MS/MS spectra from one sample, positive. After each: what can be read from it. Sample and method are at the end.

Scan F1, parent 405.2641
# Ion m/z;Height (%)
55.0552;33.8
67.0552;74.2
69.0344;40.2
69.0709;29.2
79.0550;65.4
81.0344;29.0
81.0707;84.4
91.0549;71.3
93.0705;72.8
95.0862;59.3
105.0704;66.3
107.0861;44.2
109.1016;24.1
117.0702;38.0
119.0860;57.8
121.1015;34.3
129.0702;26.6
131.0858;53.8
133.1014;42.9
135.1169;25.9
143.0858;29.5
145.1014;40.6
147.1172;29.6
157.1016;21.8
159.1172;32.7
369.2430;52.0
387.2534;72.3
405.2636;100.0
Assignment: Ion formula C24H37O5+; adduct and structure open. Estimated probability 0.99. Collision energy 27.5.
Peak formulas, by exact mass: 405.2636 C24H37O5+ (precursor) | 387.2534 C24H35O4+ (loss of H2O) | 369.2430 C24H33O3+ (loss of 2 H2O) | 159.1172 C12H15+ | 157.1016 C12H13+ | 147.1172 C11H15+ | 145.1014 C11H13+ | 143.0858 C11H11+ | 135.1169 C10H15+ | 133.1014 C10H13+ | 131.0858 C10H11+ | 129.0702 C10H9+ | 121.1015 C9H13+ | 119.0860 C9H11+ | 117.0702 C9H9+ | 109.1016 C8H13+ | 107.0861 C8H11+ | 105.0704 C8H9+ | 95.0862 C7H11+ | 93.0705 C7H9+ | 91.0549 C7H7+ | 81.0707 C6H9+ | 81.0344 C5H5O+ | 79.0550 C6H7+ | 69.0709 C5H9+ | 69.0344 C4H5O+ | 67.0552 C5H7+ | 55.0552 C4H7+

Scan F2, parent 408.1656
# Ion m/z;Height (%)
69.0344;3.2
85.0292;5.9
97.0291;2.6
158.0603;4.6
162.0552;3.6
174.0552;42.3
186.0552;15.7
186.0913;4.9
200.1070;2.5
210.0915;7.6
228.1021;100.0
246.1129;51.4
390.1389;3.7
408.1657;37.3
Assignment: C20H26NO8+; most likely C20H25NO8 as [M+H]+. No structure assigned. Estimated probability 0.96. Collision energy 27.5.
Peak formulas, by exact mass: 408.1657 C20H26NO8+ (precursor) | 246.1129 C14H16NO3+ | 228.1021 C14H14NO2+ | 210.0915 C14H12NO+ | 186.0913 C12H12NO+ | 186.0552 C11H8NO2+ | 174.0552 C10H8NO2+ | 158.0603 C10H8NO+ | 85.0292 C4H5O2+

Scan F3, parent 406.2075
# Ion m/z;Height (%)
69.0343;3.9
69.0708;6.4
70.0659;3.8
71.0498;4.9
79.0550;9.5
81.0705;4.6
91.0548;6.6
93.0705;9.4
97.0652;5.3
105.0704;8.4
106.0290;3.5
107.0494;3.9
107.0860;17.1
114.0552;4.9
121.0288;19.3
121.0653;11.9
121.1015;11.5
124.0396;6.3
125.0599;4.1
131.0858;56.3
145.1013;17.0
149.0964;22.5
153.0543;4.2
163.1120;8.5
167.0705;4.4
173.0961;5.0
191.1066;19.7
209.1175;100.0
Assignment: C18H32NO9+; most likely C18H28O9 as [M+NH4]+. No structure assigned. Class: Fatty Acyls. Estimated probability 0.95. Collision energy 27.5.
Peak formulas, by exact mass: 209.1175 C12H17O3+ | 191.1066 C12H15O2+ | 173.0961 C12H13O+ | 167.0705 C9H11O3+ | 163.1120 C11H15O+ | 153.0543 C8H9O3+ | 149.0964 C10H13O+ | 145.1013 C11H13+ | 131.0858 C10H11+ | 125.0599 C7H9O2+ | 121.1015 C9H13+ | 121.0653 C8H9O+ | 121.0288 C7H5O2+ | 107.0860 C8H11+ | 105.0704 C8H9+ | 97.0652 C6H9O+ | 93.0705 C7H9+ | 91.0548 C7H7+ | 81.0705 C6H9+ | 79.0550 C6H7+ | 71.0498 C4H7O+ | 69.0708 C5H9+
Possible structures for C18H28O9 [M+NH4]+ (probability): CC=CC(CC1C(=O)CCC1CC(=O)O)OC1OC(CO)C(O)C(O)C1O, p=0.14 | beta-Glucopyranosyl-11-hydroxyjasmonic acid, CC(C=CCC1C(=O)CCC1CC(=O)O)OC1OC(CO)C(O)C(O)C1O, p=0.14 | O=C(O)CC1CCC(=O)C1CCC=CCOC1OC(CO)C(O)C(O)C1O, p=0.09 | O=C(O)CC1CCC(=O)C1CC=CCCOC1C(CO)OC(O)C(O)C1O, p=0.05 | not listed, p=0.58

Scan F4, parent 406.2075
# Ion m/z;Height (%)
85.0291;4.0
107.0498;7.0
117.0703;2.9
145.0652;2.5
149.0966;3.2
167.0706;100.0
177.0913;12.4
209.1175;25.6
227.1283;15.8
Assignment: C18H32NO9+; most likely C18H28O9 as [M+NH4]+. No structure assigned. Estimated probability 0.99. Collision energy 27.5.
Peak formulas, by exact mass: 227.1283 C12H19O4+ | 209.1175 C12H17O3+ | 177.0913 C11H13O2+ | 167.0706 C9H11O3+ | 107.0498 C7H7O+ | 85.0291 C4H5O2+

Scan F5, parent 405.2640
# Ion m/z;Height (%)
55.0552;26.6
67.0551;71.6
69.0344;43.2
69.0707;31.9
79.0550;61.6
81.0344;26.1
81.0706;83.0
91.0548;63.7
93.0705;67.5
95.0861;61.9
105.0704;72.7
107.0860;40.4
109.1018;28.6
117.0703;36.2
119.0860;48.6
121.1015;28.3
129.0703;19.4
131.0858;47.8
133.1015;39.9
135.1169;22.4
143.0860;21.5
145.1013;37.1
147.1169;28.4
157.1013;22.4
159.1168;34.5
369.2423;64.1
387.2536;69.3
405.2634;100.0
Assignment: Ion formula C24H37O5+; adduct and structure open. Estimated probability 0.99. Collision energy 27.5.
Peak formulas, by exact mass: 405.2634 C24H37O5+ (precursor) | 387.2536 C24H35O4+ (loss of H2O) | 369.2423 C24H33O3+ (loss of 2 H2O) | 159.1168 C12H15+ | 157.1013 C12H13+ | 147.1169 C11H15+ | 145.1013 C11H13+ | 143.0860 C11H11+ | 135.1169 C10H15+ | 133.1015 C10H13+ | 131.0858 C10H11+ | 129.0703 C10H9+ | 121.1015 C9H13+ | 119.0860 C9H11+ | 117.0703 C9H9+ | 109.1018 C8H13+ | 107.0860 C8H11+ | 105.0704 C8H9+ | 95.0861 C7H11+ | 93.0705 C7H9+ | 91.0548 C7H7+ | 81.0706 C6H9+ | 81.0344 C5H5O+ | 79.0550 C6H7+ | 69.0707 C5H9+ | 69.0344 C4H5O+ | 67.0551 C5H7+ | 55.0552 C4H7+

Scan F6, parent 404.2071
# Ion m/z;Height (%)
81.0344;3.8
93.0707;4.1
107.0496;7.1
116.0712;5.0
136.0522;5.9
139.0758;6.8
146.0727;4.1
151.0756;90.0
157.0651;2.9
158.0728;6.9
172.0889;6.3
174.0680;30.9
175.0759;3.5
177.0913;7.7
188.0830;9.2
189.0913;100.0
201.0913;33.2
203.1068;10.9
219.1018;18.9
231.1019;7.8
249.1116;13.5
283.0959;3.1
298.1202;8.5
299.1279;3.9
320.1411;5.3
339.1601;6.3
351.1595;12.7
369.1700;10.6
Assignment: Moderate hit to eudesmin, COc1ccc(C2OCC3C(c4ccc(OC)c(OC)c4)OCC23)cc1OC; C22H26O6 as [M+NH4]+. The formula is firmer than the structure. (Furanoid lignans). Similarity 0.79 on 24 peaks. Collision energy 27.5.
Peak formulas, by exact mass: 369.1700 C22H25O5+ (loss of H2O + NH3) | 351.1595 C22H23O4+ (loss of 2 H2O + NH3) | 339.1601 C21H23O4+ (loss of CH7NO2) | 231.1019 C14H15O3+ | 219.1018 C13H15O3+ | 203.1068 C13H15O2+ | 201.0913 C13H13O2+ | 189.0913 C12H13O2+ | 177.0913 C11H13O2+ | 175.0759 C11H11O2+ | 174.0680 C11H10O2+• | 157.0651 C11H9O+ | 151.0756 C9H11O2+ | 139.0758 C8H11O2+ | 107.0496 C7H7O+

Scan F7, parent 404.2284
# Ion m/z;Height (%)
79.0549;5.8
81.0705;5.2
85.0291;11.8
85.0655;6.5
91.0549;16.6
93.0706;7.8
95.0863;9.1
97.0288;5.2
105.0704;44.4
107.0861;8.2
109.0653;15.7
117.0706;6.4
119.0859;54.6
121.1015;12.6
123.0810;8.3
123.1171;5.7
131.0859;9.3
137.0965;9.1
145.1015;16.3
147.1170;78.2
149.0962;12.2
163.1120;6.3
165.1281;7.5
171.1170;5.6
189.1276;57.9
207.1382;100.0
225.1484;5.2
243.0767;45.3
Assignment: C19H34NO8+; most likely C19H30O8 as [M+NH4]+. No structure assigned. Estimated probability 0.99. Collision energy 27.5.
Peak formulas, by exact mass: 225.1484 C13H21O3+ | 207.1382 C13H19O2+ | 189.1276 C13H17O+ | 171.1170 C13H15+ | 165.1281 C11H17O+ | 163.1120 C11H15O+ | 149.0962 C10H13O+ | 147.1170 C11H15+ | 145.1015 C11H13+ | 137.0965 C9H13O+ | 131.0859 C10H11+ | 123.1171 C9H15+ | 123.0810 C8H11O+ | 121.1015 C9H13+ | 119.0859 C9H11+ | 117.0706 C9H9+ | 109.0653 C7H9O+ | 107.0861 C8H11+ | 105.0704 C8H9+ | 97.0288 C5H5O2+ | 95.0863 C7H11+ | 93.0706 C7H9+ | 91.0549 C7H7+ | 85.0655 C5H9O+ | 85.0291 C4H5O2+ | 81.0705 C6H9+ | 79.0549 C6H7+

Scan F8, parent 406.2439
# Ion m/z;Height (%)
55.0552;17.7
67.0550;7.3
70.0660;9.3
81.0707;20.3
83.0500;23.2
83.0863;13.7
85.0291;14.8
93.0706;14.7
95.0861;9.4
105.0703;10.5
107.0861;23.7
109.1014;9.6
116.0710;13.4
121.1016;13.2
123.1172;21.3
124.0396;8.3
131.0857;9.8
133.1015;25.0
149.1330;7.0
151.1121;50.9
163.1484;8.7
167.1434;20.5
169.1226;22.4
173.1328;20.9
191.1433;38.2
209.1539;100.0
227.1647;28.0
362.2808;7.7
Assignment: Ion formula C19H36NO8+; adduct and structure open. Estimated probability 1.00. Collision energy 27.5.
Peak formulas, by exact mass: 227.1647 C13H23O3+ | 209.1539 C13H21O2+ | 191.1433 C13H19O+ | 173.1328 C13H17+ | 169.1226 C10H17O2+ | 167.1434 C11H19O+ | 163.1484 C12H19+ | 151.1121 C10H15O+ | 149.1330 C11H17+ | 133.1015 C10H13+ | 131.0857 C10H11+ | 123.1172 C9H15+ | 121.1016 C9H13+ | 109.1014 C8H13+ | 107.0861 C8H11+ | 105.0703 C8H9+ | 95.0861 C7H11+ | 93.0706 C7H9+ | 85.0291 C4H5O2+ | 83.0863 C6H11+ | 83.0500 C5H7O+ | 81.0707 C6H9+ | 67.0550 C5H7+ | 55.0552 C4H7+

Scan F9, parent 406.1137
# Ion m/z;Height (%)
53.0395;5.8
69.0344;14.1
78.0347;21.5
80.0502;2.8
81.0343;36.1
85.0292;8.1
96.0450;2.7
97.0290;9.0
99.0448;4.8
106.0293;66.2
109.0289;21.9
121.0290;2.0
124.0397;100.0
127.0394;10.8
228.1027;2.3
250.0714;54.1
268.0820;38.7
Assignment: C19H20NO9+; most likely C19H19NO9 as [M+H]+. No structure assigned. Estimated probability 0.98. Collision energy 27.5.
Peak formulas, by exact mass: 268.0820 C12H14NO6+ | 250.0714 C12H12NO5+ | 127.0394 C6H7O3+ | 124.0397 C6H6NO2+ | 109.0289 C6H5O2+ | 106.0293 C6H4NO+ | 99.0448 C5H7O2+ | 97.0290 C5H5O2+ | 85.0292 C4H5O2+ | 81.0343 C5H5O+ | 78.0347 C5H4N+ | 69.0344 C4H5O+ | 53.0395 C4H5+
Possible structures for C19H19NO9 [M+H]+ (probability): O=C(OCC1OC(Oc2ccccc2C(=O)O)C(O)C(O)C1O)c1cccnc1 (in silico), p=0.12 | O=C(OCC1OC(OC(=O)c2ccc(O)cc2)C(O)C(O)C1O)c1cccnc1 (in silico), p=0.03 | not listed, p=0.85

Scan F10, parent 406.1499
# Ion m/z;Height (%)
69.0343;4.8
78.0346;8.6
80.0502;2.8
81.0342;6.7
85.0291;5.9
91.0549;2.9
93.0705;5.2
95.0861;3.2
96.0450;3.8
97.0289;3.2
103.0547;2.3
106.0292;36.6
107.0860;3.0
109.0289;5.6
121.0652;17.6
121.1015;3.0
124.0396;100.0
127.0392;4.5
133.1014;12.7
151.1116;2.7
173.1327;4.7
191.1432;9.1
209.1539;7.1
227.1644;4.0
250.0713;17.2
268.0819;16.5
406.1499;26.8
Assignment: C20H24NO8+; most likely C20H23NO8 as [M+H]+. No structure assigned. Class: Organooxygen compounds. Estimated probability 0.93. Collision energy 27.5.
Peak formulas, by exact mass: 406.1499 C20H24NO8+ (precursor) | 268.0819 C12H14NO6+ | 250.0713 C12H12NO5+ | 191.1432 C13H19O+ | 173.1327 C13H17+ | 133.1014 C10H13+ | 127.0392 C6H7O3+ | 124.0396 C6H6NO2+ | 121.0652 C8H9O+ | 109.0289 C6H5O2+ | 106.0292 C6H4NO+ | 93.0705 C7H9+ | 85.0291 C4H5O2+ | 81.0342 C5H5O+ | 78.0346 C5H4N+ | 69.0343 C4H5O+
Possible structures for C20H23NO8 [M+H]+ (probability): O=C(OCC1OC(Oc2ccc(CCO)cc2)C(O)C(O)C1O)c1cccnc1 (in silico), p=0.09 | O=C(OCC1OC(OCCc2ccc(O)cc2)C(O)C(O)C1O)c1cccnc1 (in silico), p=0.08 | not listed, p=0.83

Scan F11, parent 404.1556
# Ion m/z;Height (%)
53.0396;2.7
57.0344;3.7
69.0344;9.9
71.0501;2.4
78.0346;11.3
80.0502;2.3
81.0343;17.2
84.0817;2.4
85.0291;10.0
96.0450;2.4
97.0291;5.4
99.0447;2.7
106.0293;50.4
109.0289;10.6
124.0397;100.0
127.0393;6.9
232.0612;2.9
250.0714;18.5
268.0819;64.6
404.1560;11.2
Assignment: C17H26NO10+; most likely C17H25NO10 as [M+H]+. No structure assigned. Estimated probability 0.96. Collision energy 27.5.
Peak formulas, by exact mass: 404.1560 C17H26NO10+ (precursor) | 268.0819 C12H14NO6+ | 127.0393 C6H7O3+ | 124.0397 C6H6NO2+ | 109.0289 C6H5O2+ | 106.0293 C6H4NO+ | 97.0291 C5H5O2+ | 85.0291 C4H5O2+ | 81.0343 C5H5O+ | 78.0346 C5H4N+ | 69.0344 C4H5O+

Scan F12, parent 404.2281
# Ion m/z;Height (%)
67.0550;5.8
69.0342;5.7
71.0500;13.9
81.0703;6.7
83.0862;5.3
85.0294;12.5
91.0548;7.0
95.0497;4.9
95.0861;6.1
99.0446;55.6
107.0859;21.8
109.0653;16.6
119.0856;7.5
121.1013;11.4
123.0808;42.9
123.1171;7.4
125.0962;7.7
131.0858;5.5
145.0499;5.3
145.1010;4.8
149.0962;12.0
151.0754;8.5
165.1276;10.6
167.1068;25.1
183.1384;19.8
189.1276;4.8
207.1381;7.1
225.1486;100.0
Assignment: C19H34NO8+; most likely C19H30O8 as [M+NH4]+. No structure assigned. Estimated probability 0.98. Collision energy 27.5.
Peak formulas, by exact mass: 225.1486 C13H21O3+ | 207.1381 C13H19O2+ | 189.1276 C13H17O+ | 183.1384 C11H19O2+ | 167.1068 C10H15O2+ | 165.1276 C11H17O+ | 151.0754 C9H11O2+ | 149.0962 C10H13O+ | 145.1010 C11H13+ | 145.0499 C6H9O4+ | 131.0858 C10H11+ | 125.0962 C8H13O+ | 123.1171 C9H15+ | 123.0808 C8H11O+ | 121.1013 C9H13+ | 119.0856 C9H11+ | 109.0653 C7H9O+ | 107.0859 C8H11+ | 99.0446 C5H7O2+ | 95.0861 C7H11+ | 95.0497 C6H7O+ | 91.0548 C7H7+ | 85.0294 C4H5O2+ | 83.0862 C6H11+ | 81.0703 C6H9+ | 71.0500 C4H7O+ | 69.0342 C4H5O+ | 67.0550 C5H7+

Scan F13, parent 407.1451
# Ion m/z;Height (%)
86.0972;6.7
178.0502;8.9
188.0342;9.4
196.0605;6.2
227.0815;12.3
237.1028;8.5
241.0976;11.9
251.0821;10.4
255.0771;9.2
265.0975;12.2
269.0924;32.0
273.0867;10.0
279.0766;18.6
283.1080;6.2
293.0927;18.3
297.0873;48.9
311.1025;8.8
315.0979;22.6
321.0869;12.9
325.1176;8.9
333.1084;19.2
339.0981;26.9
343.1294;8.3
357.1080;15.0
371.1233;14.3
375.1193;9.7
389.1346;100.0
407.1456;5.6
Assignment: C19H23N2O8+; most likely C19H22N2O8 as [M+H]+. No structure assigned. Estimated probability 0.93. Collision energy 27.5.
Peak formulas, by exact mass: 407.1456 C19H23N2O8+ (precursor) | 389.1346 C19H21N2O7+ (loss of H2O) | 375.1193 C18H19N2O7+ (loss of CH4O) | 357.1080 C18H17N2O6+ (loss of CH6O2) | 343.1294 C18H19N2O5+ (loss of CH2O2 + H2O) | 339.0981 C18H15N2O5+ (loss of CH8O3) | 333.1084 C16H17N2O6+ (loss of C3H6O2) | 321.0869 C18H13N2O4+ (loss of CH10O4) | 315.0979 C16H15N2O5+ (loss of C3H8O3) | 311.1025 C17H15N2O4+ (loss of C2H8O4) | 297.0873 C16H13N2O4+ | 293.0927 C17H13N2O3+ | 283.1080 C16H15N2O3+ | 279.0766 C16H11N2O3+ | 273.0867 C14H13N2O4+ | 269.0924 C15H13N2O3+ | 265.0975 C16H13N2O2+ | 255.0771 C14H11N2O3+ | 241.0976 C14H13N2O2+ | 237.1028 C15H13N2O+ | 227.0815 C13H11N2O2+ | 196.0605 C9H10NO4+ | 188.0342 C10H6NO3+ | 178.0502 C9H8NO3+ | 86.0972 C5H12N+

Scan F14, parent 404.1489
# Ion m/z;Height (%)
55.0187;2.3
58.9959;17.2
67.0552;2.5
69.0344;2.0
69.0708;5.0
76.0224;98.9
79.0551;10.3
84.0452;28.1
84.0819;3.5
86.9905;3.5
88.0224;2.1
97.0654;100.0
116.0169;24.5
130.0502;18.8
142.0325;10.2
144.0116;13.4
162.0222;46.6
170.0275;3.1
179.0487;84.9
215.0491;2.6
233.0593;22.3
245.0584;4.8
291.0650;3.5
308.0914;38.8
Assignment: C16H26N3O7S+; most likely C16H25N3O7S as [M+H]+. No structure assigned. Class: Carboxylic acids and derivatives. Estimated probability 0.94. Collision energy 27.5.
Peak formulas, by exact mass: 308.0914 C10H18N3O6S+ (loss of C6H8O) | 233.0593 C8H13N2O4S+ | 162.0222 C5H8NO3S+ | 144.0116 C5H6NO2S+ | 142.0325 C6H8NOS+ | 130.0502 C5H8NO3+ | 116.0169 C4H6NOS+ | 97.0654 C6H9O+ | 84.0452 C4H6NO+ | 79.0551 C6H7+ | 76.0224 C2H6NS+ | 69.0708 C5H9+ | 58.9959 C2H3S+

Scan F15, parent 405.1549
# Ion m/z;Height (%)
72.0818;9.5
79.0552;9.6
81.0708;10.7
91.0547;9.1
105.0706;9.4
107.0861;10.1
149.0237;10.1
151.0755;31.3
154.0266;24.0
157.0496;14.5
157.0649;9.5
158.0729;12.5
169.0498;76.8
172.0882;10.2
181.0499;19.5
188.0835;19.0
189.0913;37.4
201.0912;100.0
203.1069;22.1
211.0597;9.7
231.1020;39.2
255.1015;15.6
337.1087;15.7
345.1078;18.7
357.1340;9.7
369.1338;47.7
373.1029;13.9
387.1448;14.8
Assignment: C21H25O8+; most likely C21H24O8 as [M+H]+. No structure assigned. Estimated probability 0.92. Collision energy 27.5.
Peak formulas, by exact mass: 387.1448 C21H23O7+ (loss of H2O) | 369.1338 C21H21O6+ (loss of 2 H2O) | 357.1340 C20H21O6+ (loss of CH4O2) | 337.1087 C20H17O5+ (loss of CH8O3) | 255.1015 C16H15O3+ | 231.1020 C14H15O3+ | 211.0597 C10H11O5+ | 203.1069 C13H15O2+ | 201.0912 C13H13O2+ | 189.0913 C12H13O2+ | 188.0835 C12H12O2+• | 181.0499 C9H9O4+ | 172.0882 C12H12O+• | 169.0498 C8H9O4+ | 158.0729 C11H10O+• | 157.0649 C11H9O+ | 157.0496 C7H9O4+ | 154.0266 C7H6O4+• | 151.0755 C9H11O2+ | 149.0237 C8H5O3+ | 107.0861 C8H11+ | 105.0706 C8H9+ | 91.0547 C7H7+ | 81.0708 C6H9+ | 79.0552 C6H7+

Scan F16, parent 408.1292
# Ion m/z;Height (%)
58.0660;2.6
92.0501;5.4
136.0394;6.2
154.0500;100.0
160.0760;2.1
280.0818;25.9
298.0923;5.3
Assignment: Ion formula C19H22NO9+; adduct and structure open. Class: Organooxygen compounds. Estimated probability 1.00. Collision energy 27.5.
Peak formulas, by exact mass: 298.0923 C13H16NO7+ | 280.0818 C13H14NO6+ | 154.0500 C7H8NO3+ | 136.0394 C7H6NO2+ | 92.0501 C6H6N+

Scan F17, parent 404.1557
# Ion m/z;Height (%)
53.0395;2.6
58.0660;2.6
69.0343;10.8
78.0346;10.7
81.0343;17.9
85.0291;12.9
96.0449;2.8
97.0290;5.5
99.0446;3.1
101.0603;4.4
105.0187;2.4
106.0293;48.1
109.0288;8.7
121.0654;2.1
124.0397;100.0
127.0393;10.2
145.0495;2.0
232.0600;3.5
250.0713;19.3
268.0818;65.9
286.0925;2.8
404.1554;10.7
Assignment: Ion formula C17H26NO10+; adduct and structure open. Estimated probability 0.98. Collision energy 27.5.
Peak formulas, by exact mass: 404.1554 C17H26NO10+ (precursor) | 268.0818 C12H14NO6+ | 127.0393 C6H7O3+ | 124.0397 C6H6NO2+ | 109.0288 C6H5O2+ | 106.0293 C6H4NO+ | 101.0603 C5H9O2+ | 97.0290 C5H5O2+ | 85.0291 C4H5O2+ | 81.0343 C5H5O+ | 78.0346 C5H4N+ | 69.0343 C4H5O+

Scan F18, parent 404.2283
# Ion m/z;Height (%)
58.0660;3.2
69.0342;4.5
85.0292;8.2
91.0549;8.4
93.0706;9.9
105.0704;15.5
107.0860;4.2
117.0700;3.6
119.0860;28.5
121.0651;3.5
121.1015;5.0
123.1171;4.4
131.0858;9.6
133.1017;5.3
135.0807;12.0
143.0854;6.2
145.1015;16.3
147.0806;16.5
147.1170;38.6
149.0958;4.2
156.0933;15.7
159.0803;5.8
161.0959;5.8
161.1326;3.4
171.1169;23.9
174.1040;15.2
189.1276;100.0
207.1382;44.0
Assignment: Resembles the [M+NH4]+ spectrum of a known compound (CC(=O)CCC1=C(C)C(OC2OC(CO)C(O)C(O)C2O)C(O)CC1(C)C, m/z 406.2435); the precursor differs by -H2. Likely C19H30O8, observed as [M+NH4]+. The link is tentative. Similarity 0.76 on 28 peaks. Collision energy 27.5.
Peak formulas, by exact mass: 207.1382 C13H19O2+ | 189.1276 C13H17O+ | 171.1169 C13H15+ | 161.1326 C12H17+ | 156.0933 C12H12+• | 149.0958 C10H13O+ | 147.1170 C11H15+ | 147.0806 C10H11O+ | 145.1015 C11H13+ | 143.0854 C11H11+ | 135.0807 C9H11O+ | 133.1017 C10H13+ | 131.0858 C10H11+ | 121.1015 C9H13+ | 121.0651 C8H9O+ | 119.0860 C9H11+ | 117.0700 C9H9+ | 107.0860 C8H11+ | 105.0704 C8H9+ | 93.0706 C7H9+ | 91.0549 C7H7+ | 85.0292 C4H5O2+ | 69.0342 C4H5O+

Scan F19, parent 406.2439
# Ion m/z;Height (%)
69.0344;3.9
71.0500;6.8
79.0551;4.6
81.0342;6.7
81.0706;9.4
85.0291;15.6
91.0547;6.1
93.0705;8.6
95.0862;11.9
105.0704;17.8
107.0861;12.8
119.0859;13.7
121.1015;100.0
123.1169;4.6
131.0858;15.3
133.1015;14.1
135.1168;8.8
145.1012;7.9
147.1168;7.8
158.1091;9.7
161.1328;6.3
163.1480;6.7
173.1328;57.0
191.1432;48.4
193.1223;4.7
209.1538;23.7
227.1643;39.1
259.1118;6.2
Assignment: C19H36NO8+; most likely C19H32O8 as [M+NH4]+. No structure assigned. Class: Prenol lipids. Estimated probability 0.95. Collision energy 27.5.
Peak formulas, by exact mass: 227.1643 C13H23O3+ | 209.1538 C13H21O2+ | 193.1223 C12H17O2+ | 191.1432 C13H19O+ | 173.1328 C13H17+ | 163.1480 C12H19+ | 161.1328 C12H17+ | 147.1168 C11H15+ | 145.1012 C11H13+ | 135.1168 C10H15+ | 133.1015 C10H13+ | 131.0858 C10H11+ | 123.1169 C9H15+ | 121.1015 C9H13+ | 119.0859 C9H11+ | 107.0861 C8H11+ | 105.0704 C8H9+ | 95.0862 C7H11+ | 93.0705 C7H9+ | 91.0547 C7H7+ | 85.0291 C4H5O2+ | 81.0706 C6H9+ | 81.0342 C5H5O+ | 79.0551 C6H7+ | 71.0500 C4H7O+

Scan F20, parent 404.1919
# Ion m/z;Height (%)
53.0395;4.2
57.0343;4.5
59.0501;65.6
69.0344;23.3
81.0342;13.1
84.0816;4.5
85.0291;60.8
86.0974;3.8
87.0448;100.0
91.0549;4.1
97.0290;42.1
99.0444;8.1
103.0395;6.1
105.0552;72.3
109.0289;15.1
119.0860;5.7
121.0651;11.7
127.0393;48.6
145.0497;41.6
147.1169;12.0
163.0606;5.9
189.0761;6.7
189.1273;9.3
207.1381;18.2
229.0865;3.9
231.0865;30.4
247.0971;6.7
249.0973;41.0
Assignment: C18H30NO9+; most likely C18H26O9 as [M+NH4]+. No structure assigned. Estimated probability 0.99. Collision energy 27.5.
Peak formulas, by exact mass: 249.0973 C10H17O7+ | 231.0865 C10H15O6+ | 207.1381 C13H19O2+ | 189.1273 C13H17O+ | 189.0761 C8H13O5+ | 163.0606 C6H11O5+ | 147.1169 C11H15+ | 145.0497 C6H9O4+ | 127.0393 C6H7O3+ | 121.0651 C8H9O+ | 119.0860 C9H11+ | 109.0289 C6H5O2+ | 105.0552 C4H9O3+ | 103.0395 C4H7O3+ | 99.0444 C5H7O2+ | 97.0290 C5H5O2+ | 91.0549 C7H7+ | 87.0448 C4H7O2+ | 85.0291 C4H5O2+ | 81.0342 C5H5O+ | 69.0344 C4H5O+ | 59.0501 C3H7O+ | 57.0343 C3H5O+ | 53.0395 C4H5+

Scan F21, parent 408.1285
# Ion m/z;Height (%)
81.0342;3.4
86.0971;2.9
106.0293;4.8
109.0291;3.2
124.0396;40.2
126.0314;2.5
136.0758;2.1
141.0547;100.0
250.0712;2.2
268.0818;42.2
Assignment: C19H22NO9+; most likely C19H21NO9 as [M+H]+. No structure assigned. Class: Organooxygen compounds. Estimated probability 0.96. Collision energy 27.5.
Peak formulas, by exact mass: 268.0818 C12H14NO6+ | 141.0547 C7H9O3+ | 124.0396 C6H6NO2+ | 106.0293 C6H4NO+

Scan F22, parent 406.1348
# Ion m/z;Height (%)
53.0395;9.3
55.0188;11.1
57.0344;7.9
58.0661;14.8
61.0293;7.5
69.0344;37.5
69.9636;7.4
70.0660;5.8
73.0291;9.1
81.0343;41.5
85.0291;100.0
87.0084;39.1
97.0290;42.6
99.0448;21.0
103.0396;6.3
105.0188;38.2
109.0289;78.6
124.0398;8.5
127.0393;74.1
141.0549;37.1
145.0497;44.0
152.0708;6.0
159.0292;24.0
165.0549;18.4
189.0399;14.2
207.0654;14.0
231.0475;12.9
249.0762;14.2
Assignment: Ion formula C16H24NO11+; adduct and structure open. Class: Organooxygen compounds. Estimated probability 0.99. Collision energy 27.5.
Peak formulas, by exact mass: 249.0762 C13H13O5+ | 207.0654 C11H11O4+ | 189.0399 C7H9O6+ | 165.0549 C9H9O3+ | 159.0292 C6H7O5+ | 152.0708 C8H10NO2+ | 145.0497 C6H9O4+ | 141.0549 C7H9O3+ | 127.0393 C6H7O3+ | 109.0289 C6H5O2+ | 105.0188 C3H5O4+ | 103.0396 C4H7O3+ | 99.0448 C5H7O2+ | 97.0290 C5H5O2+ | 87.0084 C3H3O3+ | 85.0291 C4H5O2+ | 81.0343 C5H5O+ | 73.0291 C3H5O2+ | 69.0344 C4H5O+ | 61.0293 C2H5O2+ | 57.0344 C3H5O+ | 55.0188 C3H3O+ | 53.0395 C4H5+

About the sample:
Source given for the study: Zanthoxylum armatum
Mass spectrometer: Q Exactive
Project: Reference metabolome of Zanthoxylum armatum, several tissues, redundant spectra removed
